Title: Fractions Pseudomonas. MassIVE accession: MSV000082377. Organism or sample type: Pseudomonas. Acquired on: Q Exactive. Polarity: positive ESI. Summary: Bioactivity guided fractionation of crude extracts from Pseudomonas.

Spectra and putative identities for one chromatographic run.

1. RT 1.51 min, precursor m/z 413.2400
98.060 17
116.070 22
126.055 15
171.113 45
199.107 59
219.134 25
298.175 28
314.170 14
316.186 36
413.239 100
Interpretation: Ion C19H33N4O6+, likely [M+H]+ of C19H32N4O6; structure open. Class: Polypeptides. Estimated probability 0.96.
Annotated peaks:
413.239 C19H33N4O6+ (precursor)
316.186 C14H26N3O5+
314.170 C14H24N3O5+
298.175 C14H24N3O4+
219.134 C9H19N2O4+
199.107 C9H15N2O3+
171.113 C8H15N2O2+
126.055 C6H8NO2+
116.070 C5H10NO2+
98.060 C5H8NO+
Candidates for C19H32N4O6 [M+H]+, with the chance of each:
CC(C)C(NC(=O)C(NC(=O)C1CCCN1C(=O)C1CCCN1)C(C)O)C(=O)O (in silico) (0.22)
not listed (0.78)

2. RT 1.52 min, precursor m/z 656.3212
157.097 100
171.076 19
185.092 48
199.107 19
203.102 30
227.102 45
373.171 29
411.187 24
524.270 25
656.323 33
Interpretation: Ion C28H46N7O11+, likely [M+H]+ of C28H45N7O11; structure open. Class: Polypeptides. Estimated probability 0.92.
Annotated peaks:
656.323 C28H46N7O11+ (precursor)
199.107 C9H15N2O3+
185.092 C8H13N2O3+
171.076 C7H11N2O3+
157.097 C7H13N2O2+
Candidates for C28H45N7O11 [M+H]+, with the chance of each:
CCC(C)C(NC(=O)C(CCC(=O)O)NC(=O)C1CCCN1C(=O)C1CCCN1C(=O)C(N)CO)C(=O)NC(CC(N)=O)C(=O)O (0.28)
not listed (0.72)

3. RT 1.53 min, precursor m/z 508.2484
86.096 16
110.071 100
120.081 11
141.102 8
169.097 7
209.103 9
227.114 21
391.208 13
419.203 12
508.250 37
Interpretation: Ion C22H34N7O7+, likely [M+H]+ of C22H33N7O7; structure open. Class: Polypeptides. Estimated probability 0.93.
Annotated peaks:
508.250 C22H34N7O7+ (precursor)
419.203 C19H27N6O5+
391.208 C18H27N6O4+
169.097 C8H13N2O2+
141.102 C7H13N2O+
120.081 C8H10N+
110.071 C5H8N3+
86.096 C5H12N+
Candidates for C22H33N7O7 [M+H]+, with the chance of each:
CCC(C)C(NC(=O)CNC(=O)C1CCC(=O)N1)C(=O)NC(Cc1cnc[nH]1)C(=O)NC(C)C(=O)O (in silico) (0.21)
not listed (0.79)

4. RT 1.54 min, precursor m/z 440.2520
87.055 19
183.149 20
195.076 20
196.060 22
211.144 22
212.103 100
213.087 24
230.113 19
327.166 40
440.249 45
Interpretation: Ion C20H34N5O6+, likely [M+H]+ of C20H33N5O6; structure open. Estimated probability 0.99.
Annotated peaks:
440.249 C20H34N5O6+ (precursor)
327.166 C14H23N4O5+
230.113 C9H16N3O4+
213.087 C9H13N2O4+
212.103 C9H14N3O3+
211.144 C11H19N2O2+
195.076 C9H11N2O3+
183.149 C10H19N2O+
87.055 C3H7N2O+
Candidates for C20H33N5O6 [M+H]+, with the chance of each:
CC(C)CC(N)C(=O)N1CCCC1C(=O)NC(CC(N)=O)C(=O)N1CCCC1C(=O)O (in silico) (0.06)
CCC(C)C(N)C(=O)N1CCCC1C(=O)NC(CC(N)=O)C(=O)N1CCCC1C(=O)O (in silico) (0.04)
not listed (0.90)

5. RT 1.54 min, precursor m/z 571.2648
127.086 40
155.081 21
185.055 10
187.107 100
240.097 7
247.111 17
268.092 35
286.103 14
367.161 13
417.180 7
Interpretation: Unassigned.

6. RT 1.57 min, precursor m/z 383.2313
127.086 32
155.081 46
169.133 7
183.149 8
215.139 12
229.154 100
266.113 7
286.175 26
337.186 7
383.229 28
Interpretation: Ion C18H31N4O5+, likely [M+H]+ of C18H30N4O5; structure open. Class: Polypeptides. Estimated probability 0.99.
Annotated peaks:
383.229 C18H31N4O5+ (precursor)
337.186 C16H25N4O4+
286.175 C13H24N3O4+
266.113 C12H16N3O4+
229.154 C11H21N2O3+
215.139 C10H19N2O3+
183.149 C10H19N2O+
169.133 C9H17N2O+
155.081 C7H11N2O2+
127.086 C6H11N2O+
Candidates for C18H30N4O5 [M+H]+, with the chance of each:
CCC(C)C(NC(=O)C1CCCN1C(=O)CNC(=O)C1CCCN1)C(=O)O (in silico) (0.09)
CC(C)CC(NC(=O)C1CCCN1C(=O)CNC(=O)C1CCCN1)C(=O)O (in silico) (0.05)
not listed (0.86)

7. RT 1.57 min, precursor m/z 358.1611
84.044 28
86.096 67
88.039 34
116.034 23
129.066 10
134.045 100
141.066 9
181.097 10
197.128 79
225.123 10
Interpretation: Ion C15H24N3O7+, likely [M+H]+ of C15H23N3O7; structure open. Estimated probability 0.93.
Annotated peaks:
225.123 C11H17N2O3+
197.128 C10H17N2O2+
181.097 C9H13N2O2+
141.066 C6H9N2O2+
134.045 C4H8NO4+
129.066 C5H9N2O2+
116.034 C4H6NO3+
88.039 C3H6NO2+
86.096 C5H12N+
84.044 C4H6NO+
Candidates, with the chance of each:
CC(C)CC(NC(=O)C1CCC(=O)N1)C(=O)NC(CC(=O)O)C(=O)O as [M+H]+ (in silico) (0.16)
Glu-Leu-Asp, CC(C)CC(NC(=O)C(N)CCC(=O)O)C(=O)NC(CC(=O)O)C(=O)O as [M+H-H2O]+ (0.04)
not listed (0.80)

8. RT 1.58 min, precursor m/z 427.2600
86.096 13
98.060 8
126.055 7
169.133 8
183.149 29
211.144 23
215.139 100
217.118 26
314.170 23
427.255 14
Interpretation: Unassigned.

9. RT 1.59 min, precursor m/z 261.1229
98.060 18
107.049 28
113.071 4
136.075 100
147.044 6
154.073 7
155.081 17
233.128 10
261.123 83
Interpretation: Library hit: cyclo(tyrosyl-prolyl); C14H16N2O3; [M+H]+; O=C1C(Cc2ccc(O)cc2)N=C(O)C2CCCN12.
Annotated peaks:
261.123 C14H17N2O3+ (precursor)
233.128 C13H17N2O2+
155.081 C7H11N2O2+ from *C1N=C(O)C2CCCN2C1=O
147.044 C9H7O2+
136.075 C8H10NO+ tyrosine immonium
113.071 C5H9N2O+
107.049 C7H7O+ hydroxybenzyl
98.060 C5H8NO+

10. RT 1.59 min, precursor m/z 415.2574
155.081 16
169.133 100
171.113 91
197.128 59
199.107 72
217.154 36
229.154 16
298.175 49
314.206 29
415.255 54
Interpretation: Ion C19H35N4O6+, likely [M+H]+ of C19H34N4O6; structure open. Class: Polypeptides. Estimated probability 0.98.
Annotated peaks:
415.255 C19H35N4O6+ (precursor)
314.206 C15H28N3O4+
298.175 C14H24N3O4+
229.154 C11H21N2O3+
217.154 C10H21N2O3+
199.107 C9H15N2O3+
197.128 C10H17N2O2+
171.113 C8H15N2O2+
169.133 C9H17N2O+
155.081 C7H11N2O2+
Candidates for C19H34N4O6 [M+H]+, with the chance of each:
CC(C)C(NC(=O)C(NC(=O)C1CCCN1C(=O)C(N)C(C)O)C(C)C)C(=O)O (in silico) (0.18)
not listed (0.82)

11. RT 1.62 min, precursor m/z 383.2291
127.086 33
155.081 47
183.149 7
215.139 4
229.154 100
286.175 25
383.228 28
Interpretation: Ion C18H31N4O5+, likely [M+H]+ of C18H30N4O5; structure open. Class: Polypeptides. Estimated probability 1.00.
Annotated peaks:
383.228 C18H31N4O5+ (precursor)
286.175 C13H24N3O4+
229.154 C11H21N2O3+
215.139 C10H19N2O3+
183.149 C10H19N2O+
155.081 C7H11N2O2+
127.086 C6H11N2O+
Candidates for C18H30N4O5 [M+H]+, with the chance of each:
CCC(C)C(NC(=O)C1CCCN1C(=O)CNC(=O)C1CCCN1)C(=O)O (in silico) (0.09)
CC(C)CC(NC(=O)C1CCCN1C(=O)CNC(=O)C1CCCN1)C(=O)O (in silico) (0.05)
not listed (0.86)

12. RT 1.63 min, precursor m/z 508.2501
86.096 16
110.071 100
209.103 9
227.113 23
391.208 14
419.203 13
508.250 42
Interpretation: Ion C22H34N7O7+, likely [M+H]+ of C22H33N7O7; structure open. Class: Polypeptides. Estimated probability 0.96.
Annotated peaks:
508.250 C22H34N7O7+ (precursor)
419.203 C19H27N6O5+
391.208 C18H27N6O4+
110.071 C5H8N3+
86.096 C5H12N+
Candidates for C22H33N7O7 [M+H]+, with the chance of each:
CCC(C)C(NC(=O)CNC(=O)C1CCC(=O)N1)C(=O)NC(Cc1cnc[nH]1)C(=O)NC(C)C(=O)O (in silico) (0.21)
not listed (0.79)

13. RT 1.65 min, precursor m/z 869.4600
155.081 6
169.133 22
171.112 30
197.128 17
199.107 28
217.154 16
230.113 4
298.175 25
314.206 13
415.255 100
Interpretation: Unknown.

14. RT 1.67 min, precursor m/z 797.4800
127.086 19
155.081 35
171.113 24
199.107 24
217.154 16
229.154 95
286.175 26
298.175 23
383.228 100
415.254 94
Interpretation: Unassigned.

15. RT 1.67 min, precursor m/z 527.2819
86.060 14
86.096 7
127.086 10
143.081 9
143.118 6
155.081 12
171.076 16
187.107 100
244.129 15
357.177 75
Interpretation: Ion C23H39N6O8+, likely [M+H]+ of C23H38N6O8; structure open. Estimated probability 0.98.
Annotated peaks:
357.177 C15H25N4O6+
244.129 C10H18N3O4+
187.107 C8H15N2O3+
171.076 C7H11N2O3+
155.081 C7H11N2O2+
143.118 C7H15N2O+
143.081 C6H11N2O2+
127.086 C6H11N2O+
86.096 C5H12N+
86.060 C4H8NO+
Candidates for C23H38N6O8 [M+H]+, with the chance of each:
CC(C)CC(NC(=O)CN)C(=O)N1CC(O)CC1C(=O)NCC(=O)N1CCCC1C(=O)NC(C)C(=O)O (in silico) (0.08)
CCC(C)C(NC(=O)CN)C(=O)N1CC(O)CC1C(=O)NCC(=O)N1CCCC1C(=O)NC(C)C(=O)O (in silico) (0.04)
not listed (0.88)

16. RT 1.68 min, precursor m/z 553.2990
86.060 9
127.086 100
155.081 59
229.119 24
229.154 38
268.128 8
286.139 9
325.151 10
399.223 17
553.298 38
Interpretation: Ion C25H41N6O8+, likely [M+H]+ of C25H40N6O8; structure open. Class: Polypeptides. Estimated probability 0.99.
Annotated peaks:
553.298 C25H41N6O8+ (precursor)
399.223 C18H31N4O6+
325.151 C14H21N4O5+
286.139 C12H20N3O5+
268.128 C12H18N3O4+
229.154 C11H21N2O3+
155.081 C7H11N2O2+
127.086 C6H11N2O+
86.060 C4H8NO+
Candidates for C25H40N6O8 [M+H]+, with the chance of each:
CCC(C)C(NC(=O)C1CCCN1C(=O)CNC(=O)C1CC(O)CN1C(=O)C1CCCN1C(=O)CN)C(=O)O (in silico) (0.09)
CC(C)CC(NC(=O)C1CCCN1C(=O)CNC(=O)C1CC(O)CN1C(=O)C1CCCN1C(=O)CN)C(=O)O (in silico) (0.03)
not listed (0.88)

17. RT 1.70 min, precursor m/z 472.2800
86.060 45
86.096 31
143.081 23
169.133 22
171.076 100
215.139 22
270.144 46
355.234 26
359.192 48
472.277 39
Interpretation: Ion C21H38N5O7+, likely [M+H]+ of C21H37N5O7; structure open. Class: Carboxylic acids and derivatives. Estimated probability 0.91.
Annotated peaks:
472.277 C21H38N5O7+ (precursor)
359.192 C15H27N4O6+
355.234 C17H31N4O4+
270.144 C12H20N3O4+
215.139 C10H19N2O3+
171.076 C7H11N2O3+
169.133 C9H17N2O+
143.081 C6H11N2O2+
86.096 C5H12N+
86.060 C4H8NO+

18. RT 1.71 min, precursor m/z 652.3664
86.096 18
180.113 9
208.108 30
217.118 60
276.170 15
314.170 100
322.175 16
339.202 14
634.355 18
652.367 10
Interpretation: Ion C30H50N7O9+, likely [M+H]+ of C30H49N7O9; structure open. Class: Polypeptides. Estimated probability 0.98.
Annotated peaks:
652.367 C30H50N7O9+ (precursor)
634.355 C30H48N7O8+
276.170 C15H22N3O2+
208.108 C10H14N3O2+
180.113 C9H14N3O+
86.096 C5H12N+
Candidates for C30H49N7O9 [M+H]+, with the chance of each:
CC(C)CC(NC(=O)C1CCCN1C(=O)C(N)CCC(N)=O)C(=O)N1CCCC1C(=O)N1CCCC1C(=O)NC(C(=O)O)C(C)O (in silico) (0.16)
not listed (0.84)

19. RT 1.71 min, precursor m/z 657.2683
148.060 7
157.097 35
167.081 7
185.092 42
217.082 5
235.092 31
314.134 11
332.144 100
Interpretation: Composition C27H41N6O13+; not identified further. Class: Peptidomimetics. Estimated probability 0.96.
Annotated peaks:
314.134 C13H20N3O6+
185.092 C8H13N2O3+
167.081 C8H11N2O2+
157.097 C7H13N2O2+
148.060 C5H10NO4+

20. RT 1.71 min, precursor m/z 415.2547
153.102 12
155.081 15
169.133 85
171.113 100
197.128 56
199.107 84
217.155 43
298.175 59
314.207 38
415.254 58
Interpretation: Ion C19H35N4O6+, likely [M+H]+ of C19H34N4O6; structure open. Class: Polypeptides. Estimated probability 1.00.
Annotated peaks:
415.254 C19H35N4O6+ (precursor)
314.207 C15H28N3O4+
298.175 C14H24N3O4+
217.155 C10H21N2O3+
199.107 C9H15N2O3+
197.128 C10H17N2O2+
171.113 C8H15N2O2+
169.133 C9H17N2O+
155.081 C7H11N2O2+
153.102 C8H13N2O+
Candidates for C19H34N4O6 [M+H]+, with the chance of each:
CC(C)C(NC(=O)C(NC(=O)C1CCCN1C(=O)C(N)C(C)O)C(C)C)C(=O)O (in silico) (0.18)
not listed (0.82)

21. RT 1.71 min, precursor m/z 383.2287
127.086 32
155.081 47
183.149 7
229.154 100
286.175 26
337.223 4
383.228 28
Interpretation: Ion C18H31N4O5+, likely [M+H]+ of C18H30N4O5; structure open. Class: Polypeptides. Estimated probability 1.00.
Annotated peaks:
383.228 C18H31N4O5+ (precursor)
337.223 C17H29N4O3+
286.175 C13H24N3O4+
229.154 C11H21N2O3+
183.149 C10H19N2O+
155.081 C7H11N2O2+
127.086 C6H11N2O+
Candidates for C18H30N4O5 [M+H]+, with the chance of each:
CCC(C)C(NC(=O)C1CCCN1C(=O)CNC(=O)C1CCCN1)C(=O)O (in silico) (0.09)
CC(C)CC(NC(=O)C1CCCN1C(=O)CNC(=O)C1CCCN1)C(=O)O (in silico) (0.05)
not listed (0.86)

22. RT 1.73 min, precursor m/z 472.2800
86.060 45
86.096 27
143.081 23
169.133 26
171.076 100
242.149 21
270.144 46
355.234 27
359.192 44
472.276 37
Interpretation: Ion C21H38N5O7+, likely [M+H]+ of C21H37N5O7; structure open. Class: Carboxylic acids and derivatives. Estimated probability 0.91.
Annotated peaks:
472.276 C21H38N5O7+ (precursor)
359.192 C15H27N4O6+
355.234 C17H31N4O4+
270.144 C12H20N3O4+
242.149 C11H20N3O3+
171.076 C7H11N2O3+
169.133 C9H17N2O+
143.081 C6H11N2O2+
86.096 C5H12N+
86.060 C4H8NO+

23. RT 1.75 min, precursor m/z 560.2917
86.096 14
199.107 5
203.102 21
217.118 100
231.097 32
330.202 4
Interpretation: Ion C24H42N5O10+, likely [M+H]+ of C24H41N5O10; structure open. Class: Polypeptides. Estimated probability 0.98.
Annotated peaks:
330.202 C15H28N3O5+
231.097 C9H15N2O5+
217.118 C9H17N2O4+
203.102 C8H15N2O4+
199.107 C9H15N2O3+
86.096 C5H12N+
Candidates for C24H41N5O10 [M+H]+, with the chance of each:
CCC(C)C(NC(=O)C(CCC(=O)O)NC(=O)C(N)C(C)O)C(=O)N1CCCC1C(=O)NC(C(=O)O)C(C)O (in silico) (0.12)
CC(C)CC(NC(=O)C(CCC(=O)O)NC(=O)C(N)C(C)O)C(=O)N1CCCC1C(=O)NC(C(=O)O)C(C)O (in silico) (0.07)
not listed (0.81)

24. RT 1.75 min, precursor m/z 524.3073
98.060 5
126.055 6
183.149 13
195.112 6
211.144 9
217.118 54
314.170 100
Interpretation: Ion C25H42N5O7+, likely [M+H]+ of C25H41N5O7; structure open. Class: Polypeptides. Estimated probability 1.00.
Annotated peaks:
314.170 C14H24N3O5+
217.118 C9H17N2O4+
211.144 C11H19N2O2+
195.112 C10H15N2O2+
183.149 C10H19N2O+
126.055 C6H8NO2+
98.060 C5H8NO+
Candidates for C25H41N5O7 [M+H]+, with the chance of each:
CCC(C)C(NC(=O)C1CCCN1)C(=O)N1CCCC1C(=O)N1CCCC1C(=O)NC(C(=O)O)C(C)O (in silico) (0.16)
CC(C)CC(NC(=O)C1CCCN1)C(=O)N1CCCC1C(=O)N1CCCC1C(=O)NC(C(=O)O)C(C)O (in silico) (0.08)
not listed (0.76)

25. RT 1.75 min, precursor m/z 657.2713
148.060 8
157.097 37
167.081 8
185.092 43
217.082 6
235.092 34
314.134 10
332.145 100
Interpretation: Composition C27H41N6O13+; not identified further. Class: Peptidomimetics. Estimated probability 0.96.
Annotated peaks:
314.134 C13H20N3O6+
185.092 C8H13N2O3+
167.081 C8H11N2O2+
157.097 C7H13N2O2+
148.060 C5H10NO4+

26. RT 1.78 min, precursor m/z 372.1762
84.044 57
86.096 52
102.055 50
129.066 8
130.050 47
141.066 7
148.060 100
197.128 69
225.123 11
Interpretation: Ion C16H26N3O7+, likely [M+H]+ of C16H25N3O7; structure open. Class: Polypeptides. Estimated probability 0.93.
Annotated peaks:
225.123 C11H17N2O3+
197.128 C10H17N2O2+
148.060 C5H10NO4+
141.066 C6H9N2O2+
130.050 C5H8NO3+
129.066 C5H9N2O2+
102.055 C4H8NO2+
86.096 C5H12N+
84.044 C4H6NO+
Candidates, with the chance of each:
CC(C)CC(NC(=O)C1CCC(=O)N1)C(=O)NC(CCC(=O)O)C(=O)O as [M+H]+ (in silico) (0.15)
Glu-Leu-Glu, CC(C)CC(NC(=O)C(N)CCC(=O)O)C(=O)NC(CCC(=O)O)C(=O)O as [M+H-H2O]+ (0.10)
not listed (0.75)

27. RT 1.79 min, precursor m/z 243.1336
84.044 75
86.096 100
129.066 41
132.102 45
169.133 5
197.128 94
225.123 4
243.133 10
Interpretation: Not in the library, but it fragments like Pyroglutamylvaline (CC(C)C(NC(=O)C1CCC(=O)N1)C(=O)O) offset by +14.0157 = +CH2. 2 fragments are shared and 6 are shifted. Likely C11H18N2O4, observed as [M+H]+. Most simply one more CH2 (methylated form or homolog), position undetermined. Treat the relationship as a lead only.
Annotated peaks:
243.133 C11H19N2O4+ (precursor)
225.123 C11H17N2O3+
197.128 C10H17N2O2+
169.133 C9H17N2O+
132.102 C6H14NO2+
129.066 C5H9N2O2+
86.096 C5H12N+
84.044 C4H6NO+

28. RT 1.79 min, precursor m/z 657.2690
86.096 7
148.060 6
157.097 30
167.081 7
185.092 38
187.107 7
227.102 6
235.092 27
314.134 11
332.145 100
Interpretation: Ion C27H41N6O13+, likely [M+H]+ of C27H40N6O13; structure open. Class: Peptidomimetics. Estimated probability 0.92.
Annotated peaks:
314.134 C13H20N3O6+
187.107 C8H15N2O3+
185.092 C8H13N2O3+
167.081 C8H11N2O2+
157.097 C7H13N2O2+
148.060 C5H10NO4+
86.096 C5H12N+
Candidates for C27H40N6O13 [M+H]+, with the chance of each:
CC(C)C(NC(=O)C(CC(=O)O)NC(=O)C1CCC(=O)N1)C(=O)N1CCCC1C(=O)NC(CO)C(=O)NC(CCC(=O)O)C(=O)O (in silico) (0.22)
not listed (0.78)

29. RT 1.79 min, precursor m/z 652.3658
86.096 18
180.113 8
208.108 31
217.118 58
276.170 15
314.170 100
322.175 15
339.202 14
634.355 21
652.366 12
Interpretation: Ion C30H50N7O9+, likely [M+H]+ of C30H49N7O9; structure open. Estimated probability 0.98.
Annotated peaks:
652.366 C30H50N7O9+ (precursor)
634.355 C30H48N7O8+
276.170 C15H22N3O2+
208.108 C10H14N3O2+
180.113 C9H14N3O+
86.096 C5H12N+
Candidates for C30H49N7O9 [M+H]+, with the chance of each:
CC(C)CC(NC(=O)C1CCCN1C(=O)C(N)CCC(N)=O)C(=O)N1CCCC1C(=O)N1CCCC1C(=O)NC(C(=O)O)C(C)O (in silico) (0.16)
not listed (0.84)

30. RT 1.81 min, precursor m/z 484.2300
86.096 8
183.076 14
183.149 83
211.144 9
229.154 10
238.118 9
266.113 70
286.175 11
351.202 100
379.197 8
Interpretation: Unassigned.

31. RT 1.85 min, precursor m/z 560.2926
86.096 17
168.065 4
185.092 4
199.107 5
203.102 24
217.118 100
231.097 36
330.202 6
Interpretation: Ion C24H42N5O10+, likely [M+H]+ of C24H41N5O10; structure open. Estimated probability 0.98.
Annotated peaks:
330.202 C15H28N3O5+
231.097 C9H15N2O5+
217.118 C9H17N2O4+
203.102 C8H15N2O4+
199.107 C9H15N2O3+
185.092 C8H13N2O3+
168.065 C8H10NO3+
86.096 C5H12N+
Candidates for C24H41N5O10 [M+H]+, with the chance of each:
CCC(C)C(NC(=O)C(CCC(=O)O)NC(=O)C(N)C(C)O)C(=O)N1CCCC1C(=O)NC(C(=O)O)C(C)O (in silico) (0.12)
CC(C)CC(NC(=O)C(CCC(=O)O)NC(=O)C(N)C(C)O)C(=O)N1CCCC1C(=O)NC(C(=O)O)C(C)O (in silico) (0.07)
not listed (0.81)

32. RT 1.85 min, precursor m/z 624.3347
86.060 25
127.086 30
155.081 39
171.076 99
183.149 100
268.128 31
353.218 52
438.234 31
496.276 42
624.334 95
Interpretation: Ion C28H46N7O9+, likely [M+H]+ of C28H45N7O9; structure open. Class: Polypeptides. Estimated probability 0.94.
Annotated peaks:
624.334 C28H46N7O9+ (precursor)
438.234 C20H32N5O6+
183.149 C10H19N2O+
171.076 C7H11N2O3+
155.081 C7H11N2O2+
127.086 C6H11N2O+
86.060 C4H8NO+

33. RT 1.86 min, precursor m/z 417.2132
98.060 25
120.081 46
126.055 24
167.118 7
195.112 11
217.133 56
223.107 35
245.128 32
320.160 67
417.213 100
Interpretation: Ion C21H29N4O5+, likely [M+H]+ of C21H28N4O5; structure open. Class: Polypeptides. Estimated probability 1.00.
Annotated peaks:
417.213 C21H29N4O5+ (precursor)
320.160 C16H22N3O4+
245.128 C14H17N2O2+
223.107 C11H15N2O3+
217.133 C13H17N2O+
195.112 C10H15N2O2+
167.118 C9H15N2O+
126.055 C6H8NO2+
120.081 C8H10N+
98.060 C5H8NO+
Candidates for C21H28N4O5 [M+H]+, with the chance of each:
O=C(O)CNC(=O)C(Cc1ccccc1)NC(=O)C1CCCN1C(=O)C1CCCN1 (in silico) (0.16)
not listed (0.84)

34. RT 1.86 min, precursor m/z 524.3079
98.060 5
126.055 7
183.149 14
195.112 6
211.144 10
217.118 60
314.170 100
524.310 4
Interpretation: Ion C25H42N5O7+, likely [M+H]+ of C25H41N5O7; structure open. Class: Polypeptides. Estimated probability 1.00.
Annotated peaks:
524.310 C25H42N5O7+ (precursor)
314.170 C14H24N3O5+
217.118 C9H17N2O4+
211.144 C11H19N2O2+
195.112 C10H15N2O2+
183.149 C10H19N2O+
126.055 C6H8NO2+
98.060 C5H8NO+
Candidates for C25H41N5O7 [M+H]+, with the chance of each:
CCC(C)C(NC(=O)C1CCCN1)C(=O)N1CCCC1C(=O)N1CCCC1C(=O)NC(C(=O)O)C(C)O (in silico) (0.16)
CC(C)CC(NC(=O)C1CCCN1)C(=O)N1CCCC1C(=O)N1CCCC1C(=O)NC(C(=O)O)C(C)O (in silico) (0.08)
not listed (0.76)

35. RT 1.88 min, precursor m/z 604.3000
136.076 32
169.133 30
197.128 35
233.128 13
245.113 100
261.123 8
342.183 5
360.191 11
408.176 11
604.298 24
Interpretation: Ion C29H42N5O9+, likely [M+H]+ of C29H41N5O9; structure open. Class: Polypeptides. Estimated probability 0.97.
Annotated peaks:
604.298 C29H42N5O9+ (precursor)
408.176 C19H26N3O7+
360.191 C19H26N3O4+
342.183 C19H24N3O3+
261.123 C14H17N2O3+
245.113 C10H17N2O5+
233.128 C13H17N2O2+
197.128 C10H17N2O2+
169.133 C9H17N2O+
136.076 C8H10NO+
Candidates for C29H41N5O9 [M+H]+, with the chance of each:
CC(C)C(N)C(=O)N1CCCC1C(=O)NC(Cc1ccc(O)cc1)C(=O)N1CCCC1C(=O)NC(CCC(=O)O)C(=O)O (in silico) (0.22)
not listed (0.78)

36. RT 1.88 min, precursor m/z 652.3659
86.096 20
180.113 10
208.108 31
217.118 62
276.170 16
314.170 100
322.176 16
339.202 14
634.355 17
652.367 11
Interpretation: Ion C30H50N7O9+, likely [M+H]+ of C30H49N7O9; structure open. Estimated probability 0.98.
Annotated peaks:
652.367 C30H50N7O9+ (precursor)
634.355 C30H48N7O8+
276.170 C15H22N3O2+
208.108 C10H14N3O2+
180.113 C9H14N3O+
86.096 C5H12N+
Candidates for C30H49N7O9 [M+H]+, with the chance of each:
CC(C)CC(NC(=O)C1CCCN1C(=O)C(N)CCC(N)=O)C(=O)N1CCCC1C(=O)N1CCCC1C(=O)NC(C(=O)O)C(C)O (in silico) (0.16)
not listed (0.84)

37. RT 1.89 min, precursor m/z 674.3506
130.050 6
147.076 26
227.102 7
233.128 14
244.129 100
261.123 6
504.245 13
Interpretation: Ion C30H49N7NaO9+, likely [M+Na]+ of C30H49N7O9; structure open. Class: Polypeptides. Another ion of the same compound would help confirm this. Estimated probability 0.91.
Annotated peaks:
147.076 C5H11N2O3+
130.050 C5H8NO3+

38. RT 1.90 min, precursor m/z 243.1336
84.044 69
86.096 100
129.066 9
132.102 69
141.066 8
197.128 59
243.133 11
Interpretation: Composition C11H19N2O4+; not identified further. Estimated probability 1.00.
Annotated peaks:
243.133 C11H19N2O4+ (precursor)
197.128 C10H17N2O2+
141.066 C6H9N2O2+
132.102 C6H14NO2+
129.066 C5H9N2O2+
86.096 C5H12N+
84.044 C4H6NO+
